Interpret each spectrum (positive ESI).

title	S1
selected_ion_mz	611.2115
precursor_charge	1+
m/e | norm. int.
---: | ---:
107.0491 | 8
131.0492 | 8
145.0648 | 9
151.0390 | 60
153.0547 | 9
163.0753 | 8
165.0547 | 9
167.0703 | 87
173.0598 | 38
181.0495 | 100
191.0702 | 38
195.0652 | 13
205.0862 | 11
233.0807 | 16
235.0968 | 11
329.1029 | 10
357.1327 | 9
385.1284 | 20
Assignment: Composition C32H35O12+; not identified further. Confidence 0.95. Retention time: 263 s.
Fragment ions: 107.0491 C7H7O+ | 131.0492 C9H7O+ | 145.0648 C10H9O+ | 151.0390 C8H7O3+ | 153.0547 C8H9O3+ | 163.0753 C10H11O2+ | 165.0547 C9H9O3+ | 167.0703 C9H11O3+ | 173.0598 C11H9O2+ | 181.0495 C9H9O4+ | 191.0702 C11H11O3+ | 195.0652 C10H11O4+ | 205.0862 C12H13O3+ | 233.0807 C13H13O4+ | 235.0968 C13H15O4+ | 329.1029 C18H17O6+ | 357.1327 C20H21O6+ | 385.1284 C21H21O7+

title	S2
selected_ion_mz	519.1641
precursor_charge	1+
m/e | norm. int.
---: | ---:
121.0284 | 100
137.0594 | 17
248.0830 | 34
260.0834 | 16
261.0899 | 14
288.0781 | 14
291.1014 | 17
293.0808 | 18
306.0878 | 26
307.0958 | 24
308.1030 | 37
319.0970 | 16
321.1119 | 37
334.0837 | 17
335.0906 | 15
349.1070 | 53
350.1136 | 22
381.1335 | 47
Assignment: Composition C29H27O9+; not identified further. Confidence 0.98. Retention time: 266 s.
Fragment ions: 121.0284 C7H5O2+ | 137.0594 C8H9O2+ | 248.0830 C17H12O2+• | 260.0834 C18H12O2+• | 288.0781 C19H12O3+• | 291.1014 C19H15O3+ | 293.0808 C18H13O4+ | 306.0878 C19H14O4+• | 307.0958 C19H15O4+ | 319.0970 C20H15O4+ | 321.1119 C20H17O4+ | 334.0837 C20H14O5+• | 335.0906 C20H15O5+ | 349.1070 C21H17O5+ | 350.1136 C21H18O5+• | 381.1335 C22H21O6+

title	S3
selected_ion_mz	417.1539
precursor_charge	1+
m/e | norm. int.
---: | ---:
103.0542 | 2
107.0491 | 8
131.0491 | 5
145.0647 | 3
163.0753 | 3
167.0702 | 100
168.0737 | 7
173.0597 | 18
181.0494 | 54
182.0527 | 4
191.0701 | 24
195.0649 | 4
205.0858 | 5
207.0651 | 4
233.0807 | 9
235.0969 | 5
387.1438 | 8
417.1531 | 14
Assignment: Composition C22H25O8+; not identified further. Confidence 1.00. Retention time: 266 s.
Fragment ions: 107.0491 C7H7O+ | 131.0491 C9H7O+ | 167.0702 C9H11O3+ | 173.0597 C11H9O2+ | 181.0494 C9H9O4+ | 191.0701 C11H11O3+ | 205.0858 C12H13O3+ | 233.0807 C13H13O4+ | 235.0969 C13H15O4+ | 387.1438 C21H23O7+ (loss of CH2O) | 417.1531 C22H25O8+ precursor

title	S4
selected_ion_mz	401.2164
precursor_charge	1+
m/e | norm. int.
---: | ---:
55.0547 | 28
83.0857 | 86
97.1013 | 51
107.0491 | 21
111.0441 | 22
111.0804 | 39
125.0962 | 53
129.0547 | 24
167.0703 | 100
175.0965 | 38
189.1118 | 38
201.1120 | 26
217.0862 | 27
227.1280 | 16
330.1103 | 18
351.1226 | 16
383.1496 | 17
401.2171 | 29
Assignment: Level 4: C20H33O8+. Retention time: 260 s.
Fragment ions: 55.0547 C4H7+ | 83.0857 C6H11+ | 97.1013 C7H13+ | 107.0491 C7H7O+ | 111.0441 C6H7O2+ | 111.0804 C7H11O+ | 125.0962 C8H13O+ | 129.0547 C6H9O3+ | 167.0703 C9H11O3+ | 175.0965 C8H15O4+ | 189.1118 C9H17O4+ | 201.1120 C10H17O4+ | 217.0862 C13H13O3+ | 227.1280 C12H19O4+ | 401.2171 C20H33O8+ precursor

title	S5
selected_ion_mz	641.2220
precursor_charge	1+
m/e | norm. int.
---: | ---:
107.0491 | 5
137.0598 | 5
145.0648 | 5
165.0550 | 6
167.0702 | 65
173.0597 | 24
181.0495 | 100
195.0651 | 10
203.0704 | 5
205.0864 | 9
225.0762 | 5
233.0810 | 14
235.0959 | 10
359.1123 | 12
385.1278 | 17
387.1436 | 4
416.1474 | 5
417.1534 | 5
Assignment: Ion C33H37O13+, likely [M+H]+ of C33H36O13; structure open. Confidence 0.78. Retention time: 264 s.
Fragment ions: 107.0491 C7H7O+ | 137.0598 C8H9O2+ | 145.0648 C10H9O+ | 165.0550 C9H9O3+ | 167.0702 C9H11O3+ | 173.0597 C11H9O2+ | 181.0495 C9H9O4+ | 195.0651 C10H11O4+ | 203.0704 C12H11O3+ | 205.0864 C12H13O3+ | 225.0762 C11H13O5+ | 233.0810 C13H13O4+ | 235.0959 C13H15O4+ | 359.1123 C19H19O7+ | 385.1278 C21H21O7+ | 387.1436 C21H23O7+ | 417.1534 C22H25O8+

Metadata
Acquired on: Q Exactive
Preparation in this study: Fecal extracts analysed by reversed-phase C18 LC-MS/MS on a Q Exactive in positive mode.
Run type: medium control
Data set: ONR Primary - Rat - fecal
